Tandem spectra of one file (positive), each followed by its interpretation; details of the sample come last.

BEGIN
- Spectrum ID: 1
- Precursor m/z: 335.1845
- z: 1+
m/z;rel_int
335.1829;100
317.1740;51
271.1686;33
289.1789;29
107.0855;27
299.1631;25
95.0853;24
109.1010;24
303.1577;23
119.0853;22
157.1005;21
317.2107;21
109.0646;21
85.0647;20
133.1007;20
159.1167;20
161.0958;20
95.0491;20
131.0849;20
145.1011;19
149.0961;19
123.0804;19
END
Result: Composition C19H27O5+; not identified further. Confidence 1.00. RT 499 s.
Fragment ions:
- 335.1829: C19H27O5+ (precursor)
- 317.1740: C19H25O4+ (H2O lost)
- 303.1577: C18H23O4+ (CH4O lost)
- 299.1631: C19H23O3+ (2 H2O lost)
- 289.1789: C18H25O3+ (CH2O2 lost)
- 271.1686: C18H23O2+ (CH2O2 + H2O lost)
- 161.0958: C11H13O+
- 159.1167: C12H15+
- 157.1005: C12H13+
- 149.0961: C10H13O+
- 145.1011: C11H13+
- 133.1007: C10H13+
- 131.0849: C10H11+
- 123.0804: C8H11O+
- 119.0853: C9H11+
- 109.1010: C8H13+
- 109.0646: C7H9O+
- 107.0855: C8H11+
- 95.0853: C7H11+
- 95.0491: C6H7O+
- 85.0647: C5H9O+

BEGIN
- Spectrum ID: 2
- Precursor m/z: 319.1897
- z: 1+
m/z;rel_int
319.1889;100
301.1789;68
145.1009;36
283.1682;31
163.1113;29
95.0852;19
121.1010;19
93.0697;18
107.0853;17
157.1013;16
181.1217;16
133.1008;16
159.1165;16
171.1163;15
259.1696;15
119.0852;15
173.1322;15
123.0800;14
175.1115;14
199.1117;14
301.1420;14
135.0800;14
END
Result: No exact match. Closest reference: parthenolide, C=C1C(=O)OC2C1CCC(C)=CCCC1(C)OC21 ([M+H]+ 249.1485), shifted by +70.0419 (+C4H6O). So [M+H]+ of C19H26O4. The scaffold is a hypothesis. RT 499 s.
Fragment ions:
- 319.1889: C19H27O4+ (precursor)
- 301.1789: C19H25O3+ (H2O lost)
- 283.1682: C19H23O2+ (2 H2O lost)
- 259.1696: C17H23O2+ (C2H4O2 lost)
- 199.1117: C14H15O+
- 175.1115: C12H15O+
- 171.1163: C13H15+
- 163.1113: C11H15O+
- 159.1165: C12H15+
- 157.1013: C12H13+
- 145.1009: C11H13+
- 133.1008: C10H13+
- 123.0800: C8H11O+
- 121.1010: C9H13+
- 119.0852: C9H11+
- 107.0853: C8H11+
- 95.0852: C7H11+
- 93.0697: C7H9+

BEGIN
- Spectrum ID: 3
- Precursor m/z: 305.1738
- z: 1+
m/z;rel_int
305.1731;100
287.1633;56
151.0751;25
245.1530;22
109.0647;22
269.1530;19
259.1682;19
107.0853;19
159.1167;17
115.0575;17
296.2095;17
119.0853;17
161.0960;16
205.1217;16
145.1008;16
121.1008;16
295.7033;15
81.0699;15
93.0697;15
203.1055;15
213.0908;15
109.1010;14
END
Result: Composition C18H25O4+; not identified further. Confidence 1.00. RT 501 s.
Fragment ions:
- 305.1731: C18H25O4+ (precursor)
- 287.1633: C18H23O3+ (H2O lost)
- 269.1530: C18H21O2+ (2 H2O lost)
- 259.1682: C17H23O2+ (CH2O2 lost)
- 245.1530: C16H21O2+ (C2H4O2 lost)
- 205.1217: C13H17O2+
- 203.1055: C13H15O2+
- 161.0960: C11H13O+
- 159.1167: C12H15+
- 151.0751: C9H11O2+
- 145.1008: C11H13+
- 121.1008: C9H13+
- 119.0853: C9H11+
- 109.1010: C8H13+
- 109.0647: C7H9O+
- 107.0853: C8H11+
- 93.0697: C7H9+
- 81.0699: C6H9+

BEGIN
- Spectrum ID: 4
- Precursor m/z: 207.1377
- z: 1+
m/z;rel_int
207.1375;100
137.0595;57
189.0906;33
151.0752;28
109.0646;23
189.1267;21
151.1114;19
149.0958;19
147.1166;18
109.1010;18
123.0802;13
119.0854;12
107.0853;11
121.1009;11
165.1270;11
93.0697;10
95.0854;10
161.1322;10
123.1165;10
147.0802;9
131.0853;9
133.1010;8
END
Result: Composition C13H19O2+; not identified further. Confidence 0.99. RT 502 s.
Fragment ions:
- 207.1375: C13H19O2+ (precursor)
- 189.1267: C13H17O+ (H2O lost)
- 165.1270: C11H17O+ (C2H2O lost)
- 161.1322: C12H17+ (CH2O2 lost)
- 151.1114: C10H15O+ (C3H4O lost)
- 151.0752: C9H11O2+ (C4H8 lost)
- 149.0958: C10H13O+ (C3H6O lost)
- 147.1166: C11H15+ (C2H4O2 lost)
- 147.0802: C10H11O+ (C3H8O lost)
- 137.0595: C8H9O2+ (C5H10 lost)
- 133.1010: C10H13+ (C3H6O2 lost)
- 131.0853: C10H11+ (C3H8O2 lost)
- 123.1165: C9H15+ (C4H4O2 lost)
- 123.0802: C8H11O+ (C5H8O lost)
- 121.1009: C9H13+ (C4H6O2 lost)
- 119.0854: C9H11+ (C4H8O2 lost)
- 109.1010: C8H13+ (C5H6O2 lost)
- 109.0646: C7H9O+ (C6H10O lost)
- 107.0853: C8H11+
- 95.0854: C7H11+
- 93.0697: C7H9+

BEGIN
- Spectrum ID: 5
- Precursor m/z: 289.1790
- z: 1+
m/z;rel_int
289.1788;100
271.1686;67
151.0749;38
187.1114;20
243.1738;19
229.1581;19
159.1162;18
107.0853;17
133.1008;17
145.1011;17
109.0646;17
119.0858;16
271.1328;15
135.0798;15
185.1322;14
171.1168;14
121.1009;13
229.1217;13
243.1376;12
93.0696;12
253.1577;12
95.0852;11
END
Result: Composition C18H25O3+; not identified further. Confidence 1.00. RT 505 s.
Fragment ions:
- 289.1788: C18H25O3+ (precursor)
- 271.1686: C18H23O2+ (H2O lost)
- 253.1577: C18H21O+ (2 H2O lost)
- 243.1738: C17H23O+ (CH2O2 lost)
- 243.1376: C16H19O2+ (C2H6O lost)
- 229.1581: C16H21O+ (C2H4O2 lost)
- 229.1217: C15H17O2+ (C3H8O lost)
- 187.1114: C13H15O+
- 185.1322: C14H17+
- 171.1168: C13H15+
- 159.1162: C12H15+
- 151.0749: C9H11O2+
- 145.1011: C11H13+
- 135.0798: C9H11O+
- 133.1008: C10H13+
- 121.1009: C9H13+
- 119.0858: C9H11+
- 109.0646: C7H9O+
- 107.0853: C8H11+
- 95.0852: C7H11+
- 93.0696: C7H9+

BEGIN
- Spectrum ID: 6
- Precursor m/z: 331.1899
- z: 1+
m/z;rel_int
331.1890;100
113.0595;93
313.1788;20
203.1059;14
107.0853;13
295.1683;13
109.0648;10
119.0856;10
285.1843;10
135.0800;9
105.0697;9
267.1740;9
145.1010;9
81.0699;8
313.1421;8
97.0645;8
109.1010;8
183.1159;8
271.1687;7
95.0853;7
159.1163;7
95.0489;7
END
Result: Composition C20H27O4+; not identified further. Confidence 1.00. RT 512 s.
Fragment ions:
- 331.1890: C20H27O4+ (precursor)
- 313.1788: C20H25O3+ (H2O lost)
- 295.1683: C20H23O2+ (2 H2O lost)
- 285.1843: C19H25O2+ (CH2O2 lost)
- 271.1687: C18H23O2+ (C2H4O2 lost)
- 267.1740: C19H23O+ (CH2O2 + H2O lost)
- 203.1059: C13H15O2+
- 183.1159: C14H15+
- 159.1163: C12H15+
- 145.1010: C11H13+
- 135.0800: C9H11O+
- 119.0856: C9H11+
- 113.0595: C6H9O2+
- 109.1010: C8H13+
- 109.0648: C7H9O+
- 107.0853: C8H11+
- 105.0697: C8H9+
- 97.0645: C6H9O+
- 95.0853: C7H11+
- 95.0489: C6H7O+
- 81.0699: C6H9+

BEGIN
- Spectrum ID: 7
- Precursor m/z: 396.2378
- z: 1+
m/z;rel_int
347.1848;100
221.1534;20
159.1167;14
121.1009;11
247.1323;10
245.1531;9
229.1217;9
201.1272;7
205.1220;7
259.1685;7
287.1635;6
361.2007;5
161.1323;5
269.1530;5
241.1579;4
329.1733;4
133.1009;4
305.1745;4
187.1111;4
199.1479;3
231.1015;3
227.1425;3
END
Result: Composition C21H34NO6+; not identified further. Confidence 1.00. RT 513 s.
Fragment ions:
- 361.2007: C21H29O5+ (H2O + NH3 lost)
- 347.1848: C20H27O5+ (CH7NO lost)
- 287.1635: C18H23O3+
- 269.1530: C18H21O2+
- 259.1685: C17H23O2+
- 247.1323: C15H19O3+
- 245.1531: C16H21O2+
- 221.1534: C14H21O2+
- 205.1220: C13H17O2+
- 201.1272: C14H17O+
- 161.1323: C12H17+
- 159.1167: C12H15+
- 121.1009: C9H13+

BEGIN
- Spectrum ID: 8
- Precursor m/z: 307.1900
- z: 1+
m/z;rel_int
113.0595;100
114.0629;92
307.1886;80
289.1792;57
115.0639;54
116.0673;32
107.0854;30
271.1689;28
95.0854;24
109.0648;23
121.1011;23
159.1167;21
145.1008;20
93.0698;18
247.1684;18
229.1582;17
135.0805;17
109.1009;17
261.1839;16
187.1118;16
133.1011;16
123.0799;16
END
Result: Composition C18H27O4+; not identified further. Confidence 0.99. RT 514 s.
Fragment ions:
- 307.1886: C18H27O4+ (precursor)
- 289.1792: C18H25O3+ (H2O lost)
- 271.1689: C18H23O2+ (2 H2O lost)
- 261.1839: C17H25O2+ (CH2O2 lost)
- 247.1684: C16H23O2+ (C2H4O2 lost)
- 229.1582: C16H21O+ (C2H6O3 lost)
- 187.1118: C13H15O+
- 159.1167: C12H15+
- 145.1008: C11H13+
- 135.0805: C9H11O+
- 133.1011: C10H13+
- 123.0799: C8H11O+
- 121.1011: C9H13+
- 113.0595: C6H9O2+
- 109.1009: C8H13+
- 109.0648: C7H9O+
- 107.0854: C8H11+
- 95.0854: C7H11+
- 93.0698: C7H9+
Ranked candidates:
- CC(C=CC1(O)C(C)=C(C(C)C)C(=O)CC1(C)C)=CC(=O)O as [M+H]+, p=0.04
- Libertalide N, CC1CCC2C(C1)CC1OCC(=CC=O)C(=O)C2(C)C1(C)O as [M+H]+, p=0.04
- CC(=O)CC1OC2OC3(C)CCC4C(C)CCC(C1C)C24OO3 as [M+H-H2O]+, p=0.04
- none of these, p=0.88

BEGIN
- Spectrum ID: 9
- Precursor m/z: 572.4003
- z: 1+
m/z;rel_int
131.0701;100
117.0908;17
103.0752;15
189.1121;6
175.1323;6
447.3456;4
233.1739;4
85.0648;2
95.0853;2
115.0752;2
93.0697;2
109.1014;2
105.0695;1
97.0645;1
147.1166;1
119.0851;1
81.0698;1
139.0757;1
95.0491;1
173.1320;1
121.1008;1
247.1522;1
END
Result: C27H58NO11+; most likely C27H54O11 as [M+NH4]+. No structure assigned. Confidence 0.98. RT 515 s.
Fragment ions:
- 189.1121: C9H17O4+
- 175.1323: C9H19O3+
- 131.0701: C6H11O3+
- 117.0908: C6H13O2+
- 103.0752: C5H11O2+
Ranked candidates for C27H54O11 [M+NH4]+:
- CC(O)COC(C)COC(C)COC(C)COC(C)COC(C)COC(C)COC(C)COC(C)C(=O)O (in silico), p=0.21
- CC(O)COC(C)COC(C)COC(C)C(=O)OC(C)COC(C)COC(C)COC(C)COC(C)CO, p=0.06
- CC(O)COC(C)COC(C)COC(C)COC(C)COC(C)COC(C)COC(C)COCCC(=O)O, p=0.04
- none of these, p=0.69

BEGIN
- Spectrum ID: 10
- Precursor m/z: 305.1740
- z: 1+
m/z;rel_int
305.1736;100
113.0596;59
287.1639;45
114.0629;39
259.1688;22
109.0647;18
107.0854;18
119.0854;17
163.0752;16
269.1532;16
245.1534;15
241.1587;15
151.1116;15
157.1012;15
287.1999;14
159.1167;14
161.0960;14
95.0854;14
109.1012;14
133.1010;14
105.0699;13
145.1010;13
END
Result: Composition C18H25O4+; not identified further. Confidence 0.99. RT 519 s.
Fragment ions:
- 305.1736: C18H25O4+ (precursor)
- 287.1639: C18H23O3+ (H2O lost)
- 269.1532: C18H21O2+ (2 H2O lost)
- 259.1688: C17H23O2+ (CH2O2 lost)
- 245.1534: C16H21O2+ (C2H4O2 lost)
- 241.1587: C17H21O+ (CH2O2 + H2O lost)
- 163.0752: C10H11O2+
- 161.0960: C11H13O+
- 159.1167: C12H15+
- 157.1012: C12H13+
- 151.1116: C10H15O+
- 145.1010: C11H13+
- 133.1010: C10H13+
- 119.0854: C9H11+
- 113.0596: C6H9O2+
- 109.1012: C8H13+
- 109.0647: C7H9O+
- 107.0854: C8H11+
- 105.0699: C8H9+
- 95.0854: C7H11+

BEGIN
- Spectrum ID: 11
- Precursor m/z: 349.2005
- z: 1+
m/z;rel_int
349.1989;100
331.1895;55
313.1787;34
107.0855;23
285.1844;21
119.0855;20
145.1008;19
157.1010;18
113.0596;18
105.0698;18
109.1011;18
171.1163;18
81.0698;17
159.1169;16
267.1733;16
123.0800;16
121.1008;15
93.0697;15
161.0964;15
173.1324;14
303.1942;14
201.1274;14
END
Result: C20H29O5+; most likely C20H28O5 as [M+H]+. No structure assigned. Confidence 0.88. RT 519 s.
Fragment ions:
- 349.1989: C20H29O5+ (precursor)
- 331.1895: C20H27O4+ (H2O lost)
- 313.1787: C20H25O3+ (2 H2O lost)
- 303.1942: C19H27O3+ (CH2O2 lost)
- 285.1844: C19H25O2+ (CH2O2 + H2O lost)
- 267.1733: C19H23O+ (CH6O4 lost)
- 201.1274: C14H17O+
- 173.1324: C13H17+
- 171.1163: C13H15+
- 161.0964: C11H13O+
- 159.1169: C12H15+
- 157.1010: C12H13+
- 145.1008: C11H13+
- 123.0800: C8H11O+
- 121.1008: C9H13+
- 119.0855: C9H11+
- 113.0596: C6H9O2+
- 109.1011: C8H13+
- 107.0855: C8H11+
- 105.0698: C8H9+
- 93.0697: C7H9+
- 81.0698: C6H9+

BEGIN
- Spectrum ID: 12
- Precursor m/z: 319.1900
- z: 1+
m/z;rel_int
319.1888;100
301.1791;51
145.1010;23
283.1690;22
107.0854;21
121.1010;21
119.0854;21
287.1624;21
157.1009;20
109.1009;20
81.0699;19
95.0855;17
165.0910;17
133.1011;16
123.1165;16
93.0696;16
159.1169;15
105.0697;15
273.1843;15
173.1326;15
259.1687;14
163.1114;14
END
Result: Composition C19H27O4+; not identified further. Confidence 1.00. RT 521 s.
Fragment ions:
- 319.1888: C19H27O4+ (precursor)
- 301.1791: C19H25O3+ (H2O lost)
- 283.1690: C19H23O2+ (2 H2O lost)
- 273.1843: C18H25O2+ (CH2O2 lost)
- 259.1687: C17H23O2+ (C2H4O2 lost)
- 173.1326: C13H17+
- 165.0910: C10H13O2+
- 163.1114: C11H15O+
- 159.1169: C12H15+
- 157.1009: C12H13+
- 145.1010: C11H13+
- 133.1011: C10H13+
- 123.1165: C9H15+
- 121.1010: C9H13+
- 119.0854: C9H11+
- 109.1009: C8H13+
- 107.0854: C8H11+
- 105.0697: C8H9+
- 95.0855: C7H11+
- 93.0696: C7H9+
- 81.0699: C6H9+

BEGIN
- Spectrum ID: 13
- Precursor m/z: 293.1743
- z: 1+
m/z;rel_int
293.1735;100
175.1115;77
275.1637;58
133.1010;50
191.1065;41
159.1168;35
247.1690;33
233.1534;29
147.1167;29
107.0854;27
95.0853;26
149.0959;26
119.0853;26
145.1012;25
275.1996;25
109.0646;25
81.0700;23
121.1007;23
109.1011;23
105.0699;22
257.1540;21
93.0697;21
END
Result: Level 3: related to the [M+H-H2O]+ ion of Dihydroartemisinin, CC1CCC2C(C)C(O)OC3OC4(C)CCC1C32OO4, with +C2H2 (+26.0157 Da). Ion formula C17H25O4+. The formula is firmer than the structure. RT 522 s.
Fragment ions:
- 293.1735: C17H25O4+ (precursor)
- 275.1637: C17H23O3+ (H2O lost)
- 257.1540: C17H21O2+ (2 H2O lost)
- 247.1690: C16H23O2+ (CH2O2 lost)
- 233.1534: C15H21O2+ (C2H4O2 lost)
- 191.1065: C12H15O2+
- 175.1115: C12H15O+
- 159.1168: C12H15+
- 149.0959: C10H13O+
- 147.1167: C11H15+
- 145.1012: C11H13+
- 133.1010: C10H13+
- 121.1007: C9H13+
- 119.0853: C9H11+
- 109.0646: C7H9O+
- 107.0854: C8H11+
- 105.0699: C8H9+
- 95.0853: C7H11+
- 93.0697: C7H9+
- 81.0700: C6H9+

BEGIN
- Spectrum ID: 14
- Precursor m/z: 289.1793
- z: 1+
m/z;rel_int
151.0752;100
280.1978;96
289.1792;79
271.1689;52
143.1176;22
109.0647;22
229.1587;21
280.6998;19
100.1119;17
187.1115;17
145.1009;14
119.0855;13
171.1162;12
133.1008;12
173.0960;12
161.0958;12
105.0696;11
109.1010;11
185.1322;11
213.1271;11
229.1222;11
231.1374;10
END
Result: Composition C18H25O3+; not identified further. Confidence 1.00. RT 522 s.
Fragment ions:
- 289.1792: C18H25O3+ (precursor)
- 271.1689: C18H23O2+ (H2O lost)
- 231.1374: C15H19O2+ (C3H6O lost)
- 229.1587: C16H21O+ (C2H4O2 lost)
- 229.1222: C15H17O2+ (C3H8O lost)
- 213.1271: C15H17O+ (C3H8O2 lost)
- 187.1115: C13H15O+
- 185.1322: C14H17+
- 173.0960: C12H13O+
- 171.1162: C13H15+
- 161.0958: C11H13O+
- 151.0752: C9H11O2+
- 145.1009: C11H13+
- 133.1008: C10H13+
- 119.0855: C9H11+
- 109.1010: C8H13+
- 109.0647: C7H9O+
- 105.0696: C8H9+

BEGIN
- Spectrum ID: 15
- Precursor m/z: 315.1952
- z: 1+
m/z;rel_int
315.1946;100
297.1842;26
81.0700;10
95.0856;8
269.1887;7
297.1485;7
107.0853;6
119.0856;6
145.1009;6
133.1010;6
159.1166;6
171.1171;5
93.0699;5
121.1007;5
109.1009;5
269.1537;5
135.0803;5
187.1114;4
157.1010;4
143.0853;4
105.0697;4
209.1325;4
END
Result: Composition C20H27O3+; not identified further. Confidence 1.00. RT 524 s.
Fragment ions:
- 315.1946: C20H27O3+ (precursor)
- 297.1842: C20H25O2+ (H2O lost)
- 269.1887: C19H25O+ (CH2O2 lost)
- 269.1537: C18H21O2+ (C2H6O lost)
- 209.1325: C16H17+
- 187.1114: C13H15O+
- 171.1171: C13H15+
- 159.1166: C12H15+
- 157.1010: C12H13+
- 145.1009: C11H13+
- 143.0853: C11H11+
- 135.0803: C9H11O+
- 133.1010: C10H13+
- 121.1007: C9H13+
- 119.0856: C9H11+
- 109.1009: C8H13+
- 107.0853: C8H11+
- 105.0697: C8H9+
- 95.0856: C7H11+
- 93.0699: C7H9+
- 81.0700: C6H9+

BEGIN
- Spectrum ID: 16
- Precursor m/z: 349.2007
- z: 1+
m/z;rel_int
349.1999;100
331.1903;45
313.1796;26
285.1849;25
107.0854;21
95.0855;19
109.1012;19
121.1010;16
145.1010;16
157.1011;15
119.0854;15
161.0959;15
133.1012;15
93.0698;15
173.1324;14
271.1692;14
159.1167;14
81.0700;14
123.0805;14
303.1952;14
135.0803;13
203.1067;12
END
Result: Composition C20H29O5+; not identified further. Confidence 1.00. RT 526 s.
Fragment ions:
- 349.1999: C20H29O5+ (precursor)
- 331.1903: C20H27O4+ (H2O lost)
- 313.1796: C20H25O3+ (2 H2O lost)
- 303.1952: C19H27O3+ (CH2O2 lost)
- 285.1849: C19H25O2+ (CH2O2 + H2O lost)
- 271.1692: C18H23O2+ (C2H6O3 lost)
- 203.1067: C13H15O2+
- 173.1324: C13H17+
- 161.0959: C11H13O+
- 159.1167: C12H15+
- 157.1011: C12H13+
- 145.1010: C11H13+
- 135.0803: C9H11O+
- 133.1012: C10H13+
- 123.0805: C8H11O+
- 121.1010: C9H13+
- 119.0854: C9H11+
- 109.1012: C8H13+
- 107.0854: C8H11+
- 95.0855: C7H11+
- 93.0698: C7H9+
- 81.0700: C6H9+

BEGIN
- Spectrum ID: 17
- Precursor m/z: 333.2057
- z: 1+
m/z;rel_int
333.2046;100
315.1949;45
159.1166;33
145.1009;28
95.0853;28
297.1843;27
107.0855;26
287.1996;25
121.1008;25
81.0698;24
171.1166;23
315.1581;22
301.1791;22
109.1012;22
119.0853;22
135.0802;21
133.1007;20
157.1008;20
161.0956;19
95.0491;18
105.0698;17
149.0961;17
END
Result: Composition C20H29O4+; not identified further. Confidence 1.00. RT 526 s.
Fragment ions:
- 333.2046: C20H29O4+ (precursor)
- 315.1949: C20H27O3+ (H2O lost)
- 301.1791: C19H25O3+ (CH4O lost)
- 297.1843: C20H25O2+ (2 H2O lost)
- 287.1996: C19H27O2+ (CH2O2 lost)
- 171.1166: C13H15+
- 161.0956: C11H13O+
- 159.1166: C12H15+
- 157.1008: C12H13+
- 149.0961: C10H13O+
- 145.1009: C11H13+
- 135.0802: C9H11O+
- 133.1007: C10H13+
- 121.1008: C9H13+
- 119.0853: C9H11+
- 109.1012: C8H13+
- 107.0855: C8H11+
- 105.0698: C8H9+
- 95.0853: C7H11+
- 95.0491: C6H7O+
- 81.0698: C6H9+

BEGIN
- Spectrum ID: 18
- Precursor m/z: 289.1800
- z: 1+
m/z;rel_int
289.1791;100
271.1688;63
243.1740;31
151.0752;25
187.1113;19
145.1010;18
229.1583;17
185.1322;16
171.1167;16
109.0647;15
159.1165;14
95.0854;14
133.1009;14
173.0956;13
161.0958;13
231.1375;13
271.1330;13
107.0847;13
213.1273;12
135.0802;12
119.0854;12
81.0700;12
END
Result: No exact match. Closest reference: 3,8,12,16-tetramethyl-7,18-dioxatricyclo[13.3.0.06,8]octadeca-2,11,15-trien-17-one, CC1=CCCC2(C)OC2CCC(C)=CC2OC(=O)C(C)=C2CC1 ([M+H]+ 317.2111), shifted by -28.0313 (-C2H4). That gives C18H24O3 ([M+H]+). Treat the relationship as a lead only. RT 528 s.
Fragment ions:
- 289.1791: C18H25O3+ (precursor)
- 271.1688: C18H23O2+ (H2O lost)
- 243.1740: C17H23O+ (CH2O2 lost)
- 229.1583: C16H21O+ (C2H4O2 lost)
- 213.1273: C15H17O+ (C3H8O2 lost)
- 185.1322: C14H17+
- 173.0956: C12H13O+
- 171.1167: C13H15+
- 161.0958: C11H13O+
- 159.1165: C12H15+
- 145.1010: C11H13+
- 135.0802: C9H11O+
- 133.1009: C10H13+
- 119.0854: C9H11+
- 107.0847: C8H11+
- 95.0854: C7H11+
- 81.0700: C6H9+

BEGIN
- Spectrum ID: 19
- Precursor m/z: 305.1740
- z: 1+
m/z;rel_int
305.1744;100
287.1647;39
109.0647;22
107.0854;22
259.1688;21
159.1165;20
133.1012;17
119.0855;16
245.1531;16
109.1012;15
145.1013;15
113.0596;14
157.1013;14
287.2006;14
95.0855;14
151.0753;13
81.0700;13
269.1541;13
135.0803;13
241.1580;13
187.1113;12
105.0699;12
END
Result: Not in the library, but it fragments like parthenolide (C=C1C(=O)OC2C1CCC(C)=CCCC1(C)OC21) offset by +56.0262 = +C3H4O. So [M+H]+ of C18H24O4. The scaffold is a hypothesis. RT 533 s.
Fragment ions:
- 305.1744: C18H25O4+ (precursor)
- 287.1647: C18H23O3+ (H2O lost)
- 269.1541: C18H21O2+ (2 H2O lost)
- 259.1688: C17H23O2+ (CH2O2 lost)
- 245.1531: C16H21O2+ (C2H4O2 lost)
- 241.1580: C17H21O+ (CH2O2 + H2O lost)
- 187.1113: C13H15O+
- 159.1165: C12H15+
- 157.1013: C12H13+
- 151.0753: C9H11O2+
- 145.1013: C11H13+
- 135.0803: C9H11O+
- 133.1012: C10H13+
- 119.0855: C9H11+
- 109.1012: C8H13+
- 109.0647: C7H9O+
- 107.0854: C8H11+
- 105.0699: C8H9+
- 95.0855: C7H11+
- 81.0700: C6H9+

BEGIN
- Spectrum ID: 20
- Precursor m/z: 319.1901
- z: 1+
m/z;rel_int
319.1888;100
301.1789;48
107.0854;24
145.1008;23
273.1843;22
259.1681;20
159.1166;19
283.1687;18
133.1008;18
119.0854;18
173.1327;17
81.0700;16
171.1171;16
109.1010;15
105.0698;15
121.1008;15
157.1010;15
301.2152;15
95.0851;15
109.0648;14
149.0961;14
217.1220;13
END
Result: Composition C19H27O4+; not identified further. Confidence 1.00. RT 534 s.
Fragment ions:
- 319.1888: C19H27O4+ (precursor)
- 301.1789: C19H25O3+ (H2O lost)
- 283.1687: C19H23O2+ (2 H2O lost)
- 273.1843: C18H25O2+ (CH2O2 lost)
- 259.1681: C17H23O2+ (C2H4O2 lost)
- 217.1220: C14H17O2+
- 173.1327: C13H17+
- 171.1171: C13H15+
- 159.1166: C12H15+
- 157.1010: C12H13+
- 149.0961: C10H13O+
- 145.1008: C11H13+
- 133.1008: C10H13+
- 121.1008: C9H13+
- 119.0854: C9H11+
- 109.1010: C8H13+
- 109.0648: C7H9O+
- 107.0854: C8H11+
- 105.0698: C8H9+
- 95.0851: C7H11+
- 81.0700: C6H9+
